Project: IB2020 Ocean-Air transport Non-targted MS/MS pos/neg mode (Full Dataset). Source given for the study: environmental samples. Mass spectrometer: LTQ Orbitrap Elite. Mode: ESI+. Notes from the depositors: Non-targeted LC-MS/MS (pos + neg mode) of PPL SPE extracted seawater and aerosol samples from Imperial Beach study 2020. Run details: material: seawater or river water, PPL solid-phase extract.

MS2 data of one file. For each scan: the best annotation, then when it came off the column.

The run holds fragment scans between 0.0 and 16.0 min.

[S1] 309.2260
291.1586 : 107 / 291.1174 : 159 / 281.1538 : 89 / 277.1531 : 387 / 263.1226 : 139 / 249.1081 : 198 / 245.1140 : 119 / 231.1006 : 137 / 221.1135 : 92 / 203.1052 : 100 / 155.0693 : 272 C8H11O3+ / 117.0902 : 552 C6H13O2+ / 112.1113 : 102 / 59.0486 : 999 C3H7O+
-> Likely formula C15H32O6 ([M+H]+, ion C15H33O6+). Estimated probability 0.98. Retention time: 300 s.
Candidates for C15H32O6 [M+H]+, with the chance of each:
  0.29 PPG (5), CC(O)COC(C)COC(C)COC(C)COC(C)CO
  0.71 not listed

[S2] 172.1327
172.1320 : 307 C9H18NO2+ precursor / 157.0979 : 64 / 155.1057 : 696 C9H15O2+ / 154.1217 : 274 C9H16NO+ / 144.0884 : 59 / 144.0795 : 37 / 137.0950 : 74 C9H13O+ / 119.0847 : 80 C9H11+ / 111.0798 : 40 / 109.1003 : 999 C8H13+ / 95.0847 : 32 / 67.0536 : 136 C5H7+
-> Composition C9H18NO2+; not identified further. Estimated probability 1.00. Retention time: 308 s.

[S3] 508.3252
508.3247 : 999 C28H46NO7+ precursor / 490.3135 : 784 C28H44NO6+ / 472.3031 : 104 C28H42NO5+ / 434.3236 : 155 C26H44NO4+ / 416.3134 : 25 / 110.0956 : 102 C7H12N+
-> Composition C28H46NO7+; not identified further. Estimated probability 1.00. Retention time: 326 s.

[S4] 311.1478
293.1513 : 105 / 283.1664 : 163 / 283.1306 : 124 / 279.1173 : 126 / 265.1410 : 999 C15H21O4+ / 265.1198 : 151 / 261.1095 : 168 C15H17O4+ / 251.1225 : 229 / 247.1301 : 134 / 237.1071 : 106 / 233.1159 : 795 C14H17O3+ / 215.1053 : 123 C14H15O2+ / 205.1209 : 213 C13H17O2+ / 191.1048 : 124 C12H15O2+
-> Likely formula C16H22O6 ([M+H]+, ion C16H23O6+). Estimated probability 0.92. Retention time: 345 s.

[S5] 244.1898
227.1631 : 37 / 226.1786 : 999 C13H24NO2+ / 208.1680 : 105 C13H22NO+ / 198.1839 : 108 C12H24NO+ / 181.1573 : 76 C12H21O+ / 180.1734 : 160 C12H22N+ / 173.1310 : 36 / 163.1470 : 109 C12H19+
-> Likely formula C13H25NO3 ([M+H]+, ion C13H26NO3+). Class: Fatty Acyls. Estimated probability 0.96. Retention time: 385 s.
Candidates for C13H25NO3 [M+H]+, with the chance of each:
  0.21 13-amino-13-oxotridecanoic acid, NC(=O)CCCCCCCCCCCC(=O)O (in silico)
  0.79 not listed

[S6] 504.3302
504.3289 : 999 C29H46NO6+ precursor / 486.3182 : 429 C29H44NO5+ / 476.3340 : 29 C28H46NO5+ / 468.3052 : 20 / 430.3286 : 112 C27H44NO3+ / 110.0955 : 553 C7H12N+
-> Likely formula C29H45NO6 ([M+H]+, ion C29H46NO6+). Estimated probability 0.92. Retention time: 369 s.

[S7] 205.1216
205.1214 : 999 C13H17O2+ precursor / 187.1103 : 43 C13H15O+ / 187.0746 : 18 / 177.1260 : 27 C12H17O+ / 177.0899 : 31 C11H13O2+ / 163.1106 : 37 C11H15O+ / 163.0742 : 22 C10H11O2+ / 161.0955 : 16 C11H13O+ / 159.1158 : 42 C12H15+ / 159.0795 : 19 C11H11O+ / 145.1003 : 40 C11H13+ / 145.0638 : 17 C10H9O+ / 135.0796 : 15 C9H11O+ / 131.0845 : 17 C10H11+
-> Composition C13H17O2+; not identified further. Estimated probability 1.00. Retention time: 317 s.

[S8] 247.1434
247.1439 : 985 C14H19N2O2+ precursor / 230.1165 : 456 C14H16NO2+ / 229.1350 : 53 / 218.1040 : 49 / 212.1060 : 113 C14H14NO+ / 204.1373 : 37 / 202.1217 : 999 C13H16NO+ / 200.0935 : 34 / 187.1109 : 30 / 174.1268 : 33 / 174.0905 : 49 C11H12NO+ / 147.0545 : 46 C8H7N2O+
-> Composition C14H19N2O2+; not identified further. Estimated probability 1.00. Retention time: 262 s.

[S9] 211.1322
211.1317 : 999 C12H19O3+ precursor / 193.1211 : 371 C12H17O2+ / 183.1154 : 102 / 183.0788 : 73 / 175.1107 : 115 C12H15O+ / 169.1001 : 78 / 165.1264 : 139 C11H17O+ / 153.0899 : 237 C9H13O2+ / 151.1108 : 935 C10H15O+ / 151.0745 : 80 C9H11O2+ / 147.1158 : 250 C11H15+ / 137.0951 : 56 C9H13O+ / 137.0587 : 56 C8H9O2+ / 123.0796 : 361 C8H11O+
-> Composition C12H19O3+; not identified further. Estimated probability 1.00. Retention time: 368 s.

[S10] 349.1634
349.1625 : 999 C19H25O6+ precursor / 331.1881 : 78 / 331.1509 : 213 C19H23O5+ / 317.1408 : 45 / 313.1403 : 94 / 303.1569 : 140 C18H23O4+ / 289.1414 : 93 C17H21O4+ / 285.1461 : 111 C18H21O3+ / 271.1309 : 73 C17H19O3+ / 257.1522 : 71 C17H21O2+ / 257.1139 : 50 / 243.1367 : 66 C16H19O2+ / 229.1207 : 55 C15H17O2+ / 215.1057 : 49 C14H15O2+
-> Likely formula C19H24O6 ([M+H]+, ion C19H25O6+). Estimated probability 0.95. Retention time: 340 s.

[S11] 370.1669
370.1641 : 419 C18H28NO5S+ precursor / 335.1461 : 51 / 310.1459 : 105 C16H24NO3S+ / 307.1532 : 76 / 254.1195 : 59 C13H20NO2S+ / 184.0784 : 145 C9H14NOS+ / 128.0520 : 999 C6H10NS+ / 127.0746 : 237 C7H11O2+ / 118.0317 : 67 C4H8NOS+ / 116.0156 : 48 C4H6NOS+ / 109.0638 : 84 C7H9O+ / 94.0642 : 113 C6H8N+ / 84.0437 : 501 C4H6NO+ / 67.0535 : 69 C5H7+
-> Likely formula C18H27NO5S ([M+H]+, ion C18H28NO5S+). Estimated probability 0.82. Retention time: 319 s.

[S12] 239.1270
239.1257 : 999 C13H19O4+ precursor / 221.1154 : 89 C13H17O3+ / 211.1104 : 95 / 211.0728 : 36 / 197.0954 : 38 / 197.0795 : 121 C10H13O4+ / 193.1206 : 42 C12H17O2+ / 193.0845 : 49 C11H13O3+ / 181.0848 : 50 C10H13O3+ / 179.1055 : 73 C11H15O2+ / 179.0695 : 55 C10H11O3+ / 133.0851 : 126 C6H13O3+ / 112.0513 : 83 / 89.0590 : 222 C4H9O2+
-> Composition C13H19O4+; not identified further. Estimated probability 0.98. Retention time: 291 s.
Candidates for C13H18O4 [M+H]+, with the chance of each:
  0.04 9-Hydroxylarone, CCC(O)C=C(C)c1cc(OC)c(C)c(=O)o1
  0.03 CC=CC1CC2=C(CO1)C(=O)C(C)(O)C(O)C2
  0.03 Marinopyrone A, COc1c(C)c(C=CC(C)CO)oc(=O)c1C
  0.90 not listed

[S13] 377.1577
377.1550 : 999 C20H25O7+ precursor / 359.1848 : 41 / 359.1468 : 105 C20H23O6+ / 345.1347 : 28 / 341.1731 : 28 / 341.1361 : 36 C20H21O5+ / 331.1526 : 69 C19H23O5+ / 317.1378 : 43 / 315.1569 : 28 C19H23O4+ / 313.1777 : 29 / 313.1420 : 67 C19H21O4+ / 299.1265 : 36 C18H19O4+ / 285.1470 : 44 C18H21O3+ / 271.1310 : 47 C17H19O3+
-> Composition C20H25O7+; not identified further. Estimated probability 0.99. Retention time: 314 s.

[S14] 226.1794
226.1786 : 999 C13H24NO2+ precursor / 208.1682 : 126 C13H22NO+ / 198.1839 : 153 C12H24NO+ / 181.1574 : 122 C12H21O+ / 180.1734 : 415 C12H22N+ / 173.1312 : 67 C13H17+ / 163.1470 : 248 C12H19+ / 121.1003 : 45 C9H13+ / 114.0905 : 29 C6H12NO+ / 107.0846 : 44 C8H11+ / 97.1004 : 42 C7H13+ / 95.0846 : 56 C7H11+ / 83.0847 : 45 C6H11+ / 81.0691 : 55 C6H9+
-> Composition C13H24NO2+; not identified further. Estimated probability 0.99. Retention time: 386 s.

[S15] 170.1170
170.1169 : 999 C9H16NO2+ precursor / 153.0899 : 251 C9H13O2+ / 152.1059 : 197 C9H14NO+ / 142.1216 : 413 C8H16NO+ / 135.0794 : 297 C9H11O+ / 125.0951 : 501 C8H13O+ / 124.1112 : 164 C8H14N+ / 109.1003 : 58 C8H13+ / 107.0846 : 351 C8H11+ / 97.1003 : 288 C7H13+ / 93.0690 : 57 C7H9+ / 83.0847 : 110 C6H11+ / 79.0535 : 42 C6H7+ / 67.0536 : 33 C5H7+
-> Composition C9H16NO2+; not identified further. Estimated probability 1.00. Retention time: 293 s.

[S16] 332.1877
332.1848 : 146 C16H30NO4S+ precursor / 314.1750 : 36 / 296.1659 : 144 C16H26NO2S+ / 270.1870 : 48 C15H28NOS+ / 248.1299 : 999 C11H22NO3S+ / 230.1195 : 44 C11H20NO2S+ / 202.1248 : 427 C10H20NOS+ / 198.1476 : 167 C11H20NO2+ / 186.1298 : 96 C10H20NS+ / 184.1143 : 165 C10H18NS+ / 169.1035 : 226 C10H17S+ / 167.0879 : 54 C10H15S+ / 102.0905 : 33 / 85.0641 : 46 C5H9O+
-> Likely formula C16H29NO4S ([M+H]+, ion C16H30NO4S+). Estimated probability 0.92. Retention time: 365 s.

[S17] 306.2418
306.2412 : 999 C19H32NO2+ precursor / 264.2309 : 41 C17H30NO+ / 262.2516 : 26 C18H32N+ / 246.2205 : 45 C17H28N+ / 181.1579 : 28 C12H21O+ / 170.1168 : 48 C9H16NO2+ / 163.1473 : 102 C12H19+ / 149.1316 : 23 C11H17+ / 135.1161 : 30 C10H15+ / 123.1161 : 45 C9H15+ / 121.1005 : 25 C9H13+ / 109.1005 : 72 C8H13+ / 102.0542 : 47 C4H8NO2+ / 95.0849 : 50 C7H11+
-> Composition C19H32NO2+; not identified further. Estimated probability 0.99. Retention time: 331 s.

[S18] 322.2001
322.1990 : 999 C18H28NO4+ precursor / 304.1886 : 205 C18H26NO3+ / 304.1579 : 16 / 290.1294 : 10 / 290.1012 : 9 / 286.1783 : 20 C18H24NO2+ / 278.1712 : 7 / 266.1724 : 8 / 264.1285 : 11 / 238.1422 : 29 C13H20NO3+ / 222.1479 : 10 C13H20NO2+ / 220.1317 : 22 C13H18NO2+ / 124.0749 : 12 C7H10NO+ / 121.0639 : 15 C8H9O+
-> Composition C18H28NO4+; not identified further. Estimated probability 1.00. Retention time: 378 s.

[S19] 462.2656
462.2653 : 999 C26H40NO4S+ precursor / 337.2506 : 954 C24H33O+ / 319.2400 : 357 C24H31+ / 295.2398 : 50 / 241.1930 : 100 C18H25+ / 227.1776 : 107 C17H23+ / 227.1418 : 175 C16H19O+ / 213.1627 : 96 C16H21+ / 209.1311 : 128 C16H17+ / 208.0627 : 224 C7H14NO4S+ / 199.1468 : 67 C15H19+ / 185.1317 : 46 C14H17+ / 159.1159 : 72 C12H15+ / 126.0210 : 258 C2H8NO3S+
-> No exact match. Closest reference: Taurodeoxycholic acid, CC(CCC(=O)NCCS(=O)(=O)O)C1CCC2C3CCC4CC(O)CCC4(C)C3CC(O)C12C ([M+H-2H2O]+ 464.2829), shifted by -2.0157 (-H2). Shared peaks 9, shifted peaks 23. Ion formula C26H40NO4S+. The formula is firmer than the structure. Retention time: 374 s.

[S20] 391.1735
391.1711 : 999 C21H27O7+ precursor / 373.2006 : 51 / 373.1621 : 148 C21H25O6+ / 373.1235 : 39 / 359.1474 : 47 C20H23O6+ / 355.1516 : 54 C21H23O5+ / 347.1442 : 43 / 345.1678 : 100 C20H25O5+ / 331.1528 : 72 C19H23O5+ / 327.1567 : 104 C20H23O4+ / 313.1414 : 46 C19H21O4+ / 299.1623 : 46 C19H23O3+ / 285.1469 : 67 C18H21O3+ / 215.1263 : 50 C11H19O4+
-> Likely formula C21H26O7 ([M+H]+, ion C21H27O7+). Estimated probability 0.93. Retention time: 335 s.

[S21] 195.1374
195.1356 : 999 C12H19O2+ precursor / 177.1262 : 266 C12H17O+ / 177.0897 : 43 / 153.0900 : 77 C9H13O2+ / 149.1316 : 93 C11H17+ / 149.0951 : 46 C10H13O+ / 137.0951 : 770 C9H13O+ / 135.1159 : 124 C10H15+ / 135.0795 : 77 C9H11O+ / 133.0851 : 58 / 121.1003 : 211 C9H13+ / 111.0796 : 73 C7H11O+ / 107.0847 : 43 C8H11+ / 89.0589 : 108
-> Composition C12H19O2+; not identified further. Estimated probability 1.00. Retention time: 355 s.

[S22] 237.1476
237.1459 : 999 C14H21O3+ precursor / 219.1365 : 80 C14H19O2+ / 219.0984 : 15 / 209.1315 : 14 / 209.0953 : 15 / 201.1264 : 13 C14H17O+ / 191.1056 : 14 C12H15O2+ / 181.0849 : 85 C10H13O3+ / 177.1262 : 59 C12H17O+ / 177.0900 : 19 C11H13O2+ / 173.1311 : 13 C13H17+ / 163.0746 : 27 C10H11O2+ / 159.1158 : 124 C12H15+ / 135.0795 : 13 C9H11O+
-> Composition C14H21O3+; not identified further. Estimated probability 1.00. Retention time: 324 s.

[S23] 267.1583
267.1570 : 999 C15H23O4+ precursor / 249.1447 : 61 / 249.1068 : 19 / 239.1417 : 23 / 239.1058 : 23 / 225.1257 : 14 / 221.1317 : 20 / 221.1153 : 25 C13H17O3+ / 207.1002 : 25 C12H15O3+ / 193.0848 : 22 C11H13O3+ / 189.0900 : 14 / 183.1004 : 380 C10H15O3+ / 181.0853 : 16 C10H13O3+ / 165.0899 : 30 C10H13O2+
-> Likely formula C15H22O4 ([M+H]+, ion C15H23O4+). Estimated probability 0.91. Retention time: 289 s.

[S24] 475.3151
475.3140 : 999 C27H43N2O5+ precursor / 458.3059 : 33 / 457.3037 : 144 C27H41N2O4+ / 447.3207 : 13 / 439.2935 : 11 C27H39N2O3+ / 411.2975 : 8 C26H39N2O2+ / 323.2307 : 9 C18H31N2O3+ / 309.2155 : 21 C17H29N2O3+ / 276.1943 : 35 C17H26NO2+ / 247.1680 : 26 C16H23O2+ / 229.1559 : 26 / 197.1277 : 13 C10H17N2O2+ / 180.1013 : 10 C10H14NO2+ / 95.0849 : 14 C7H11+
-> Composition C27H43N2O5+; not identified further. Estimated probability 0.99. Retention time: 376 s.

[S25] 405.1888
405.1870 : 999 C22H29O7+ precursor / 387.1774 : 153 C22H27O6+ / 387.1403 : 87 / 373.1244 : 60 / 369.1678 : 71 C22H25O5+ / 361.1600 : 59 / 359.1837 : 94 C21H27O5+ / 345.1665 : 59 C20H25O5+ / 345.1314 : 60 C19H21O6+ / 343.1874 : 54 C21H27O4+ / 341.1732 : 114 C21H25O4+ / 327.1583 : 50 / 313.1785 : 51 C20H25O3+ / 135.0794 : 83 C9H11O+
-> Likely formula C22H28O7 ([M+H]+, ion C22H29O7+). Estimated probability 0.95. Retention time: 348 s.

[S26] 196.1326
196.1327 : 999 C11H18NO2+ precursor / 178.1219 : 459 C11H16NO+
-> Composition C11H18NO2+; not identified further. Estimated probability 1.00. Retention time: 319 s.

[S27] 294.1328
294.1320 : 999 C15H20NO5+ precursor / 276.2296 : 37 / 276.1215 : 797 C15H18NO4+ / 262.1054 : 32 C14H16NO4+ / 258.1110 : 223 C15H16NO3+ / 248.1266 : 70 C14H18NO3+ / 234.1109 : 31 / 230.1161 : 30 / 197.1156 : 25 / 150.0905 : 90 C9H12NO+ / 138.0905 : 32 C8H12NO+
-> Likely formula C15H19NO5 ([M+H]+, ion C15H20NO5+). Estimated probability 0.88. Retention time: 260 s.

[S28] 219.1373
219.1367 : 999 C14H19O2+ precursor / 201.1260 : 20 / 201.0898 : 36 / 191.1055 : 66 C12H15O2+ / 177.0899 : 572 C11H13O2+ / 173.1315 : 25 C13H17+ / 173.0950 : 21 / 164.0821 : 100 C10H12O2+• / 163.0744 : 101 C10H11O2+ / 159.1159 : 37 C12H15+ / 159.0793 : 22 / 145.1000 : 18
-> Composition C14H19O2+; not identified further. Estimated probability 0.99. Retention time: 364 s.
